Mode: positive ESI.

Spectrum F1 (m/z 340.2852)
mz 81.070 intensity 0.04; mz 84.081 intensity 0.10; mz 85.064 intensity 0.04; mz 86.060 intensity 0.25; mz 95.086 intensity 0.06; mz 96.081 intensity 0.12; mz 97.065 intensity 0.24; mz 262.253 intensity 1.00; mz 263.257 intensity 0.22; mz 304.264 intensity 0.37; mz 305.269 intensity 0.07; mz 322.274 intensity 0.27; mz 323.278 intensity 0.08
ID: Ion C20H38NO3+, likely [M+H]+ of C20H37NO3; structure open. Retention 8.2 min.
Peak assignments: 81.070: C6H9+; 84.081: C5H10N+; 85.064: C5H9O+; 86.060: C4H8NO+; 95.086: C7H11+; 96.081: C6H10N+; 97.065: C6H9O+; 262.253: C18H32N+ loss of C2H6O3; 304.264: C20H34NO+ loss of 2 H2O; 322.274: C20H36NO2+ loss of H2O

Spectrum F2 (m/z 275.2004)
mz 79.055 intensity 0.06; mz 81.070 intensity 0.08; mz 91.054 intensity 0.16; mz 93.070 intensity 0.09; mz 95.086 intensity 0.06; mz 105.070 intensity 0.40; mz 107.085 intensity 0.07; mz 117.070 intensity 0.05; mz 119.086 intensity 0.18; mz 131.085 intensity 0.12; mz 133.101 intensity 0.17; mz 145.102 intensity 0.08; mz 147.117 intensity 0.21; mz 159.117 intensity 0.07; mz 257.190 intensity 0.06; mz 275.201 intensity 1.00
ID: The ion is C18H27O2+. Likely class: Fatty Acyls. Retention 8.7 min.
Peak assignments: 79.055: C6H7+; 81.070: C6H9+; 91.054: C7H7+; 93.070: C7H9+; 95.086: C7H11+; 105.070: C8H9+; 107.085: C8H11+; 117.070: C9H9+; 119.086: C9H11+; 131.085: C10H11+; 133.101: C10H13+; 145.102: C11H13+; 147.117: C11H15+; 159.117: C12H15+; 257.190: C18H25O+ loss of H2O; 275.201: precursor

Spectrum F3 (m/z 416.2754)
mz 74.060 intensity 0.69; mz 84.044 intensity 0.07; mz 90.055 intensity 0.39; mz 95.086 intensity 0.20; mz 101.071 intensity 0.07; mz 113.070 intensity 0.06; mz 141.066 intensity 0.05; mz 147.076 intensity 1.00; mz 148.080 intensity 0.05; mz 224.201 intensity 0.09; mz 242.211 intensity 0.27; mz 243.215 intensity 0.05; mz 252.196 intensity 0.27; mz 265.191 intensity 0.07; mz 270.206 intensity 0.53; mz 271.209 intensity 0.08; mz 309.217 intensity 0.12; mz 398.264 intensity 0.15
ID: Ion C20H38N3O6+, likely [M+H]+ of C20H37N3O6; structure open. Retention 9.0 min.
Peak assignments: 74.060: C3H8NO+; 84.044: C4H6NO+; 90.055: C3H8NO2+; 95.086: C7H11+; 101.071: C4H9N2O+; 113.070: C5H9N2O+; 141.066: C6H9N2O2+; 147.076: C5H11N2O3+; 224.201: C14H26NO+; 242.211: C14H28NO2+; 252.196: C15H26NO2+; 265.191: C15H25N2O2+; 270.206: C15H28NO3+; 309.217: C17H29N2O3+

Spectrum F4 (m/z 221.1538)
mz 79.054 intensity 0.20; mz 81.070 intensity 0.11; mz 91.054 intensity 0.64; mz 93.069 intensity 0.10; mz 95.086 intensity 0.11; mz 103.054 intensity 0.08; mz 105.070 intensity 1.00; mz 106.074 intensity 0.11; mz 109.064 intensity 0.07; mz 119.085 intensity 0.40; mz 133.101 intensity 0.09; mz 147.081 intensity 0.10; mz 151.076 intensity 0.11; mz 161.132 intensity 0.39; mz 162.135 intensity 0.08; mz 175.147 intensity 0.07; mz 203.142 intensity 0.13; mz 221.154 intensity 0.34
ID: The ion is C14H21O2+. Retention 9.0 min.
Peak assignments: 79.054: C6H7+; 81.070: C6H9+; 91.054: C7H7+; 93.069: C7H9+; 95.086: C7H11+; 103.054: C8H7+; 105.070: C8H9+; 109.064: C7H9O+; 119.085: C9H11+; 133.101: C10H13+ loss of C4H8O2; 147.081: C10H11O+ loss of C4H10O; 151.076: C9H11O2+ loss of C5H10; 161.132: C12H17+ loss of C2H4O2; 175.147: C13H19+ loss of CH2O2; 203.142: C14H19O+ loss of H2O; 221.154: precursor

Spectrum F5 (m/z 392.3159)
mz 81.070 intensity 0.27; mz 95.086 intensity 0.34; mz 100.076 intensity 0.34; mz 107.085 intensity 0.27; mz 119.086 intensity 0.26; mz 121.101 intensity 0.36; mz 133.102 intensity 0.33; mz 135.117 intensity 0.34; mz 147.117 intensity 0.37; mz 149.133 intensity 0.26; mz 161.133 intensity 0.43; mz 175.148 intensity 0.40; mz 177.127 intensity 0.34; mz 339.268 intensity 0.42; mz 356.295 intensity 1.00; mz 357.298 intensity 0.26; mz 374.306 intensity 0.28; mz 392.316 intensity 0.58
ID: The ion is C24H42NO3+. Retention 8.0 min.
Peak assignments: 81.070: C6H9+; 95.086: C7H11+; 100.076: C5H10NO+; 107.085: C8H11+; 119.086: C9H11+; 121.101: C9H13+; 133.102: C10H13+; 135.117: C10H15+; 147.117: C11H15+; 149.133: C11H17+; 161.133: C12H17+; 175.148: C13H19+; 177.127: C12H17O+; 339.268: C24H35O+ loss of 2 H2O + NH3; 356.295: C24H38NO+ loss of 2 H2O; 374.306: C24H40NO2+ loss of H2O; 392.316: precursor

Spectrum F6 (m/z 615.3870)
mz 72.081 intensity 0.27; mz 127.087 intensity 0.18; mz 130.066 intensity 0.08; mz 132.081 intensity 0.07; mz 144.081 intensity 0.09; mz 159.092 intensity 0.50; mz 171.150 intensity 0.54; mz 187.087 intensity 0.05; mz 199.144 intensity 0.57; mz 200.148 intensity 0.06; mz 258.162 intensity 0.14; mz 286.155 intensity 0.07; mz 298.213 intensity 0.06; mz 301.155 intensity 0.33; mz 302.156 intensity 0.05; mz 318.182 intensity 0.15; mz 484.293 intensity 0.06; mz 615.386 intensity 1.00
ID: Ion C32H51N6O6+, likely [M+H]+ of C32H50N6O6; structure open. Retention 8.0 min.
Peak assignments: 72.081: C4H10N+; 127.087: C6H11N2O+; 130.066: C9H8N+; 132.081: C9H10N+; 144.081: C10H10N+; 159.092: C10H11N2+; 171.150: C9H19N2O+; 187.087: C11H11N2O+; 199.144: C10H19N2O2+; 258.162: C17H22O2+•; 286.155: C16H20N3O2+; 298.213: C15H28N3O3+; 301.155: C17H21N2O3+; 318.182: C17H24N3O3+; 484.293: C26H38N5O4+; 615.386: precursor
Ranked candidates for C32H50N6O6 [M+H]+: CC(C)CC(NC(=O)C(Cc1c[nH]c2ccccc12)NC(=O)C(NC(=O)C(NC(=O)C(N)C(C)C)C(C)C)C(C)C)C(=O)O (in silico) 15%; CCC(C)C(NC(=O)C(Cc1c[nH]c2ccccc12)NC(=O)C(NC(=O)C(NC(=O)C(N)C(C)C)C(C)C)C(C)C)C(=O)O (in silico) 6%; not listed 79%

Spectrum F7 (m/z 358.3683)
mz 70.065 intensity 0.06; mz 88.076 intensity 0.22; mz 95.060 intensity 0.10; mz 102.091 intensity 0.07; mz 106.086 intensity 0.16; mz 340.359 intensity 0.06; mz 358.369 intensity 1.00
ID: The ion is C22H48NO2+. Retention 13.4 min.

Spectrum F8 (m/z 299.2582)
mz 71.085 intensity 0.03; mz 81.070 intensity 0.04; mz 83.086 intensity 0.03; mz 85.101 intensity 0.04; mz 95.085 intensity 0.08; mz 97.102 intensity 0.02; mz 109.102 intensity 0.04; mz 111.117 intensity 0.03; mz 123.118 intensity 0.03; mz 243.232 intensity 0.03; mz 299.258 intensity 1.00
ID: The ion is C18H35O3+. Retention 13.6 min.
Peak assignments: 71.085: C5H11+; 81.070: C6H9+; 83.086: C6H11+; 85.101: C6H13+; 95.085: C7H11+; 97.102: C7H13+; 109.102: C8H13+; 111.117: C8H15+; 123.118: C9H15+; 243.232: C15H31O2+ loss of C3H4O; 299.258: precursor

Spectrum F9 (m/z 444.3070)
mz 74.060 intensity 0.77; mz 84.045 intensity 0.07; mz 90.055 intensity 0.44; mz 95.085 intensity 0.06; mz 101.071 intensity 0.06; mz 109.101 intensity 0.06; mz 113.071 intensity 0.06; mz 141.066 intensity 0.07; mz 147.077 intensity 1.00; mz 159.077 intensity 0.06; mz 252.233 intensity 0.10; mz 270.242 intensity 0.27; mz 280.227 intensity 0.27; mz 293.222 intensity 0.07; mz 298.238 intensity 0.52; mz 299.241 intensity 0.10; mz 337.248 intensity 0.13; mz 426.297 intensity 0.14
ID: Ion C22H42N3O6+, likely [M+H]+ of C22H41N3O6; structure open. Retention 10.5 min.
Peak assignments: 74.060: C3H8NO+; 84.045: C4H6NO+; 90.055: C3H8NO2+; 95.085: C7H11+; 101.071: C4H9N2O+; 109.101: C8H13+; 113.071: C5H9N2O+; 141.066: C6H9N2O2+; 147.077: C5H11N2O3+; 159.077: C6H11N2O3+; 252.233: C16H30NO+; 270.242: C16H32NO2+; 280.227: C17H30NO2+; 293.222: C17H29N2O2+; 298.238: C17H32NO3+; 337.248: C19H33N2O3+; 426.297: C22H40N3O5+ loss of H2O

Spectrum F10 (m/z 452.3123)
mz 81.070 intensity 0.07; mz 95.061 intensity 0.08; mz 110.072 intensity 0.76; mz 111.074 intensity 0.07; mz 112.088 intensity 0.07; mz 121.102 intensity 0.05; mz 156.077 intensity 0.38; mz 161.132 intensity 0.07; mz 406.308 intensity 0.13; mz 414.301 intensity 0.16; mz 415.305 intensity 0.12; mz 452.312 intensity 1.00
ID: Ion C24H42N3O5+, likely [M+H]+ of C24H41N3O5; structure open. Likely class: Carboxylic acids and derivatives. Retention 7.9 min.
Peak assignments: 81.070: C6H9+; 95.061: C5H7N2+; 110.072: C5H8N3+; 112.088: C5H10N3+; 121.102: C9H13+; 156.077: C6H10N3O2+; 161.132: C12H17+; 406.308: C23H40N3O3+ loss of CH2O2; 452.312: precursor
Ranked candidates for C24H41N3O5 [M+H]+: O=C(O)CCCCCCCCCCCCCCCCC(=O)NC(Cc1cnc[nH]1)C(=O)O (in silico) 12%; O=C(CCCCCCCC1OC1CCCCCCCCO)NC(Cc1cnc[nH]1)C(=O)O (in silico) 4%; not listed 84%

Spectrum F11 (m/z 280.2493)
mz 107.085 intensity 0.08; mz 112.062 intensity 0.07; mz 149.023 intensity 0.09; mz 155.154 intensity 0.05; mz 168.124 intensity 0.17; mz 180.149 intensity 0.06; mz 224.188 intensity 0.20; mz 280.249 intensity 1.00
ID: Ion C15H30N5+, likely [M+H]+ of C15H29N5; structure open. Retention 10.3 min.
Peak assignments: 107.085: C8H11+; 155.154: C9H19N2+; 168.124: C7H14N5+; 180.149: C10H18N3+; 224.188: C11H22N5+ loss of C4H8; 280.249: precursor

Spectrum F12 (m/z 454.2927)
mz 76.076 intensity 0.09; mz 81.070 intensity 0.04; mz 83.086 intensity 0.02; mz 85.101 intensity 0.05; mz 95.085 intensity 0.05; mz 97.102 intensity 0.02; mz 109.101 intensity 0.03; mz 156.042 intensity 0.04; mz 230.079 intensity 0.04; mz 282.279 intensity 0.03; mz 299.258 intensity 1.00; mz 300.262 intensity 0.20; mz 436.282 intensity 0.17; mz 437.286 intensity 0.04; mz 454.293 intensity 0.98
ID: Ion C21H45NO7P+, likely [M+H]+ of C21H44NO7P; structure open. Retention 11.0 min.
Peak assignments: 76.076: C3H10NO+; 85.101: C6H13+; 95.085: C7H11+; 230.079: C6H17NO6P+; 299.258: C18H35O3+; 436.282: C21H43NO6P+ loss of H2O; 454.293: precursor
Ranked candidates for C21H44NO7P [M+H]+: CCC(C)CCCCCCCCCCC(=O)OCC(O)COP(=O)(O)OCCNC 33%; CCCCCCCCCCCCCCC(=O)OCC(O)COP(=O)(O)OCCNC (in silico) 13%; not listed 54%

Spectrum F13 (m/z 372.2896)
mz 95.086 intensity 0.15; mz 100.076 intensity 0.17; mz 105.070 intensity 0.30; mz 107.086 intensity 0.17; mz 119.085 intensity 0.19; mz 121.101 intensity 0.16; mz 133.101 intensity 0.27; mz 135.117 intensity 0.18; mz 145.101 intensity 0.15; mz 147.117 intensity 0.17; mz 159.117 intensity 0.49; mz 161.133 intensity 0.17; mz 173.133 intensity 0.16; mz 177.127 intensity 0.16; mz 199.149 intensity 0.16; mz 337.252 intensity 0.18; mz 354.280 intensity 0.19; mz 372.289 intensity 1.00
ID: The ion is C24H38NO2+. Retention 8.6 min.
Peak assignments: 95.086: C7H11+; 100.076: C5H10NO+; 105.070: C8H9+; 107.086: C8H11+; 119.085: C9H11+; 121.101: C9H13+; 133.101: C10H13+; 135.117: C10H15+; 145.101: C11H13+; 147.117: C11H15+; 159.117: C12H15+; 161.133: C12H17+; 173.133: C13H17+; 177.127: C12H17O+; 199.149: C15H19+; 354.280: C24H36NO+ loss of H2O; 372.289: precursor

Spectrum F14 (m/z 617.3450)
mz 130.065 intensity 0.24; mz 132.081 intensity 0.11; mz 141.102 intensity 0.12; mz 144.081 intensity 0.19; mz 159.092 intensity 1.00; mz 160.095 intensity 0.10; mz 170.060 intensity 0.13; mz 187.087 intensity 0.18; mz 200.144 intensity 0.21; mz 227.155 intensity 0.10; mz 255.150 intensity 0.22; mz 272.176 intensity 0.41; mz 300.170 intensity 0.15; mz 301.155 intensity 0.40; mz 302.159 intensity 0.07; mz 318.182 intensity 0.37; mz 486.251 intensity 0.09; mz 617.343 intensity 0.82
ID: Ion C34H45N6O5+, likely [M+H]+ of C34H44N6O5; structure open. Likely class: Polypeptides. Retention 8.7 min.
Peak assignments: 130.065: C9H8N+; 132.081: C9H10N+; 141.102: C7H13N2O+; 144.081: C10H10N+; 159.092: C10H11N2+; 170.060: C11H8NO+; 187.087: C11H11N2O+; 200.144: C14H18N+; 227.155: C15H19N2+; 255.150: C16H19N2O+; 272.176: C16H22N3O+; 300.170: C17H22N3O2+; 301.155: C17H21N2O3+; 318.182: C17H24N3O3+; 486.251: C28H32N5O3+; 617.343: precursor

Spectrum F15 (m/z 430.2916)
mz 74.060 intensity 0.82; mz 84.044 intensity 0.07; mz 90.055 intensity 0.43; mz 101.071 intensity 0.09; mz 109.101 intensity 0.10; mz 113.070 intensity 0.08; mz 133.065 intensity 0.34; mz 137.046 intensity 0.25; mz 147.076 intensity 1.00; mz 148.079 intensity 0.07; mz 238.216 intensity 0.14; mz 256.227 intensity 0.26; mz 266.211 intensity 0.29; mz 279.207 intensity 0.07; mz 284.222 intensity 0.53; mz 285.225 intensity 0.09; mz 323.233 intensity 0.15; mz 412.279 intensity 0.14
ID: Ion C21H40N3O6+, likely [M+H]+ of C21H39N3O6; structure open. Likely class: Carboxylic acids and derivatives. Retention 9.8 min.
Peak assignments: 74.060: C3H8NO+; 84.044: C4H6NO+; 90.055: C3H8NO2+; 101.071: C4H9N2O+; 109.101: C8H13+; 113.070: C5H9N2O+; 133.065: C9H9O+; 147.076: C5H11N2O3+; 238.216: C15H28NO+; 256.227: C15H30NO2+; 266.211: C16H28NO2+; 279.207: C16H27N2O2+; 284.222: C16H30NO3+; 323.233: C18H31N2O3+
Ranked candidates for C21H39N3O6 [M+H]+: CCCCCCCCCCCC(=O)NC(C(=O)NCC(=O)NC(C)C(=O)O)C(C)O (in silico) 16%; not listed 84%

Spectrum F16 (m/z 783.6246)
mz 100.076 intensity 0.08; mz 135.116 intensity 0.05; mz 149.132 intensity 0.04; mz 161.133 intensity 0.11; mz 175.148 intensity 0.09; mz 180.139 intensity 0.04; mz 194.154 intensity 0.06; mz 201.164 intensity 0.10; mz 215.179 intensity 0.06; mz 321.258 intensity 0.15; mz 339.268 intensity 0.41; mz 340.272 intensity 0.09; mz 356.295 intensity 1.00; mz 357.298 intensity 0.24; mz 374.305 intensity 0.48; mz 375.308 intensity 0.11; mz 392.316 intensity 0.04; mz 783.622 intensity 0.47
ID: The ion is C48H83N2O6+. Retention 8.4 min.
Peak assignments: 100.076: C5H10NO+; 135.116: C10H15+; 149.132: C11H17+; 161.133: C12H17+; 175.148: C13H19+; 180.139: C11H18NO+; 194.154: C12H20NO+; 201.164: C15H21+; 215.179: C16H23+; 321.258: C24H33+; 339.268: C24H35O+; 356.295: C24H38NO+; 374.305: C24H40NO2+; 783.622: precursor

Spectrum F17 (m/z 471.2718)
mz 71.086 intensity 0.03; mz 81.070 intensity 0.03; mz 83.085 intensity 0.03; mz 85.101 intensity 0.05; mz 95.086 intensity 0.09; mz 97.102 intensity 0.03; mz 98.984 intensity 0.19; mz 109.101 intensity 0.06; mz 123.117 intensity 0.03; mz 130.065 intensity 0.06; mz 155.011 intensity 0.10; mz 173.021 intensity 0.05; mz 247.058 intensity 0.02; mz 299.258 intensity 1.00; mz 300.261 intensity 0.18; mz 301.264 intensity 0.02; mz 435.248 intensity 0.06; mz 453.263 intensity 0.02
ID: Lipid LPG 15:0 (C21H43O9P, [M+H]+); chains and positions are not fixed. Retention 10.9 min.
Peak assignments: 85.101: C6H13+; 95.086: C7H11+; 98.984: H4O4P+; 109.101: C8H13+; 155.011: C3H8O5P+; 173.021: C3H10O6P+; 299.258: C18H35O3+

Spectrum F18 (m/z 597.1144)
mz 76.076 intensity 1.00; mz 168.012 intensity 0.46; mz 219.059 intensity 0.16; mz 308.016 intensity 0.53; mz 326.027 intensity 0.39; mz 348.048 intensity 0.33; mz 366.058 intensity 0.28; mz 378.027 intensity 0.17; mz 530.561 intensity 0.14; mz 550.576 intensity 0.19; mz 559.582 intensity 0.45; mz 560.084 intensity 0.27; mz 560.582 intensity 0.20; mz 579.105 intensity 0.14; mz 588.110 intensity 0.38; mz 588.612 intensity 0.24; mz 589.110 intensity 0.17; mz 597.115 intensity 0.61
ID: Level 4: C21H18F2N8O11 | [M+H]+. Retention 9.2 min.
Peak assignments: 76.076: C3H10NO+; 560.084: C21H14F2N8O9+•; 579.105: C21H17F2N8O10+ loss of H2O; 597.115: precursor

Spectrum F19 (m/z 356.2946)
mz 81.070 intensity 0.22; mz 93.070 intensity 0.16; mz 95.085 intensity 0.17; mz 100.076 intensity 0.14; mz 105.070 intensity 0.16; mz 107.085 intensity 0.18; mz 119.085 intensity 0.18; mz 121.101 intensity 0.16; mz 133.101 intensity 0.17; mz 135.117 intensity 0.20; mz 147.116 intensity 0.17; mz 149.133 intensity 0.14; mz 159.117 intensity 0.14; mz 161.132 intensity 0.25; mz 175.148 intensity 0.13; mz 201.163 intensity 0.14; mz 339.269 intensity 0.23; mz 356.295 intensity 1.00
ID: The ion is C24H38NO+. Retention 8.4 min.
Peak assignments: 81.070: C6H9+; 93.070: C7H9+; 95.085: C7H11+; 100.076: C5H10NO+; 105.070: C8H9+; 107.085: C8H11+; 119.085: C9H11+; 121.101: C9H13+; 133.101: C10H13+; 135.117: C10H15+; 147.116: C11H15+; 149.133: C11H17+; 159.117: C12H15+; 161.132: C12H17+; 175.148: C13H19+; 201.163: C15H21+; 339.269: C24H35O+ loss of NH3; 356.295: precursor

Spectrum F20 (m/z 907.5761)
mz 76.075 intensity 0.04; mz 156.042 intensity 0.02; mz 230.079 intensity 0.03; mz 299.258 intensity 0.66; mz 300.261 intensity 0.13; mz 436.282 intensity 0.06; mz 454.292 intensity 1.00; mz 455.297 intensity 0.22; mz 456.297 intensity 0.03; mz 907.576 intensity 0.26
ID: The ion is C42H89N2O14P2+. Likely class: Glycerophospholipids. Retention 10.9 min.
Peak assignments: 299.258: C18H35O3+; 436.282: C21H43NO6P+; 454.292: C21H45NO7P+; 907.576: precursor

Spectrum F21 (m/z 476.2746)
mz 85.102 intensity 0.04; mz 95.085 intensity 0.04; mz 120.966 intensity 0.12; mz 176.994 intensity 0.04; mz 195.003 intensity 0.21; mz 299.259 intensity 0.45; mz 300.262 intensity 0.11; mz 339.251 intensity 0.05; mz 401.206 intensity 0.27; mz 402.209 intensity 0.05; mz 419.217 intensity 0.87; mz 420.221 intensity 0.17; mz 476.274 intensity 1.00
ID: Ion C21H44NNaO7P+, likely [M+Na]+ of C21H44NO7P; structure open. Retention 11.0 min.
Peak assignments: 85.102: C6H13+; 95.085: C7H11+; 195.003: C3H9NaO6P+; 299.259: C18H35O3+; 339.251: C18H36NaO4+; 401.206: C18H35NaO6P+ loss of C3H9NO; 419.217: C18H37NaO7P+ loss of C3H7N; 476.274: precursor
Ranked candidates for C21H44NO7P [M+Na]+: CCC(C)CCCCCCCCCCC(=O)OCC(O)COP(=O)(O)OCCNC 30%; CCCCCCCCCCCCCCC(=O)OCC(O)COP(=O)(O)OCCNC (in silico) 14%; not listed 56%

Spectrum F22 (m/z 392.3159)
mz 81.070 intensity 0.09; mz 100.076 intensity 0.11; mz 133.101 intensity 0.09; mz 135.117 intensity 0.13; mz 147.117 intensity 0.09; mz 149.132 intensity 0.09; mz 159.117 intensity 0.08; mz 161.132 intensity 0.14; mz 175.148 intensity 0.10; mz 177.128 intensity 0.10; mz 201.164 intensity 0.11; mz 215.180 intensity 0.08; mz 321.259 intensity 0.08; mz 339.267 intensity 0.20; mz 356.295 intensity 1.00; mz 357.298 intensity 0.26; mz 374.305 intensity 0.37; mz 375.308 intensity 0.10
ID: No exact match. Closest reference: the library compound, CC(CCC(=O)OCCN)C1CCC2C3CC(O)C4CC(O)CCC4(C)C3CCC12C ([M+H]+ 436.3421), shifted by -44.0262 (-C2H4O). Formula C24H41NO3, [M+H]+. The formula is firmer than the structure. Retention 8.4 min.
Peak assignments: 100.076: C5H10NO+; 133.101: C10H13+; 135.117: C10H15+; 147.117: C11H15+; 149.132: C11H17+; 159.117: C12H15+; 161.132: C12H17+; 175.148: C13H19+; 177.128: C12H17O+; 201.164: C15H21+; 215.180: C16H23+; 356.295: C24H38NO+ loss of 2 H2O; 374.305: C24H40NO2+ loss of H2O

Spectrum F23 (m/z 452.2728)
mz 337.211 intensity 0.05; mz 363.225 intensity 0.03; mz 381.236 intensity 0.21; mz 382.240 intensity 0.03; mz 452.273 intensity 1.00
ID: Ion C21H39N3NaO6+, likely [M+Na]+ of C21H39N3O6; structure open. Retention 9.7 min.
Peak assignments: 337.211: C16H30N2NaO4+; 363.225: C18H32N2NaO4+ loss of C3H7NO2; 381.236: C18H34N2NaO5+ loss of C3H5NO; 452.273: precursor

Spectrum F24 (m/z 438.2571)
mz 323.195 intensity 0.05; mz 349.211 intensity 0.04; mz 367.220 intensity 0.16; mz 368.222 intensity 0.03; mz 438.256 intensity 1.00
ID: Ion C20H37N3NaO6+, likely [M+Na]+ of C20H37N3O6; structure open. Retention 9.0 min.
Peak assignments: 323.195: C15H28N2NaO4+; 349.211: C17H30N2NaO4+ loss of C3H7NO2; 367.220: C17H32N2NaO5+ loss of C3H5NO; 438.256: precursor

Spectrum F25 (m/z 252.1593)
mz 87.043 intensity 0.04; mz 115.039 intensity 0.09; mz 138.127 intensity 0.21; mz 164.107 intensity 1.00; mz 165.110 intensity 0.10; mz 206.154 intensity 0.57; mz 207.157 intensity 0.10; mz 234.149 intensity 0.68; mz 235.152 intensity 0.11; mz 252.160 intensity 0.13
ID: Ion C14H22NO3+, likely [M+H]+ of C14H21NO3; structure open. Retention 9.0 min.
Peak assignments: 87.043: C4H7O2+; 115.039: C5H7O3+; 138.127: C9H16N+; 164.107: C10H14NO+ loss of C4H8O2; 206.154: C13H20NO+ loss of CH2O2; 234.149: C14H20NO2+ loss of H2O; 252.160: precursor

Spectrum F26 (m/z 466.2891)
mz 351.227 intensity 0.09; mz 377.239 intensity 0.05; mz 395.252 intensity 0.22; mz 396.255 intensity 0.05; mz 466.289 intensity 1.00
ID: Ion C22H41N3NaO6+, likely [M+Na]+ of C22H41N3O6; structure open. Retention 10.4 min.
Peak assignments: 351.227: C17H32N2NaO4+; 395.252: C19H36N2NaO5+ loss of C3H5NO; 466.289: precursor

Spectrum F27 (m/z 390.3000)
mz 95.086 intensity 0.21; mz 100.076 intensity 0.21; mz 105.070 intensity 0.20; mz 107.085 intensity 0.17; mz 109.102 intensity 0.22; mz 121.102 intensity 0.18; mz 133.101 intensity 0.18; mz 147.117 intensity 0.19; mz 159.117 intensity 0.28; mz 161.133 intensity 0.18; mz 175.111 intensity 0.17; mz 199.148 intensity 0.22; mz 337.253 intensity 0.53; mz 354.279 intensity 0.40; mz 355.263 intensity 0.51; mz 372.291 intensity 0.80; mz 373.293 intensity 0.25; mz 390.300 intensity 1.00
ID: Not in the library, but it fragments like a known compound (CC(CCC(=O)O)C1CCC2C3CC(=O)C4CC(O)CCC4(C)C3CCC12C) offset by -0.9840 = +HN -O. Formula C24H39NO3, [M+H]+. The link is tentative. Retention 8.7 min.
Peak assignments: 95.086: C7H11+; 100.076: C5H10NO+; 105.070: C8H9+; 107.085: C8H11+; 109.102: C8H13+; 121.102: C9H13+; 133.101: C10H13+; 147.117: C11H15+; 159.117: C12H15+; 161.133: C12H17+; 175.111: C12H15O+; 199.148: C15H19+; 337.253: C24H33O+ loss of 2 H2O + NH3; 354.279: C24H36NO+ loss of 2 H2O; 355.263: C24H35O2+ loss of H2O + NH3; 372.291: C24H38NO2+ loss of H2O; 390.300: precursor

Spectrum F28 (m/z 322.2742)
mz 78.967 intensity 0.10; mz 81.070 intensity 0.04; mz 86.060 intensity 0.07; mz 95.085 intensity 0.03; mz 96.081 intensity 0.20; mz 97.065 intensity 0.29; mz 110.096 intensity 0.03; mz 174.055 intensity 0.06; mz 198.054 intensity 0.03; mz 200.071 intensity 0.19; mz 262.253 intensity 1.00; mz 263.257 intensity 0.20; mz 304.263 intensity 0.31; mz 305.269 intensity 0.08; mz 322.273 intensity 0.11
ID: The ion is C20H36NO2+. Retention 8.2 min.
Peak assignments: 86.060: C4H8NO+; 96.081: C6H10N+; 97.065: C6H9O+; 262.253: C18H32N+ loss of C2H4O2; 304.263: C20H34NO+ loss of H2O; 322.273: precursor

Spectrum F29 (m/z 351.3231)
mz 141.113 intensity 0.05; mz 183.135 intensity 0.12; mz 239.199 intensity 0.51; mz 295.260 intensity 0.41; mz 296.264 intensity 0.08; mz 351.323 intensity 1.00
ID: Ion C19H39N6+, likely [M+H]+ of C19H38N6; structure open. Retention 12.5 min.
Peak assignments: 141.113: C6H13N4+; 183.135: C7H15N6+; 239.199: C11H23N6+; 295.260: C15H31N6+ loss of C4H8; 351.323: precursor
Ranked candidates for C19H38N6 [M+H]+: CC(C)(C)Nc1nc(NC(C)(C)C)nc(N(C(C)(C)C)C(C)(C)C)n1 (in silico) 10%; 2-N,2-N,4-N,6-N-tetrabutyl-1,3,5-triazine-2,4,6-triamine, CCCCNc1nc(NCCCC)nc(N(CCCC)CCCC)n1 8%; CCCCN(CCCC)c1nc(NC(C)(C)C)nc(NC(C)(C)C)n1 (in silico) 6%; 4-N,6-N-dibutyl-2-N-octyl-1,3,5-triazine-2,4,6-triamine, CCCCCCCCNc1nc(NCCCC)nc(NCCCC)n1 6%; 2-N,2-N,4-N,4-N-tetrabutyl-1,3,5-triazine-2,4,6-triamine, CCCCN(CCCC)c1nc(N)nc(N(CCCC)CCCC)n1 5%; not listed 65%

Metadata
Source: Burkholderia cenocepacia
Acquired on: impact II
Preparation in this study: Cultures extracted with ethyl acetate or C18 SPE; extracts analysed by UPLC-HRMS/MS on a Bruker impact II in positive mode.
Medium: synthetic CF sputum medium (SCFM2)
Strain: K56-2
Method: positive mode, impact II
Genotype: wild type
Study: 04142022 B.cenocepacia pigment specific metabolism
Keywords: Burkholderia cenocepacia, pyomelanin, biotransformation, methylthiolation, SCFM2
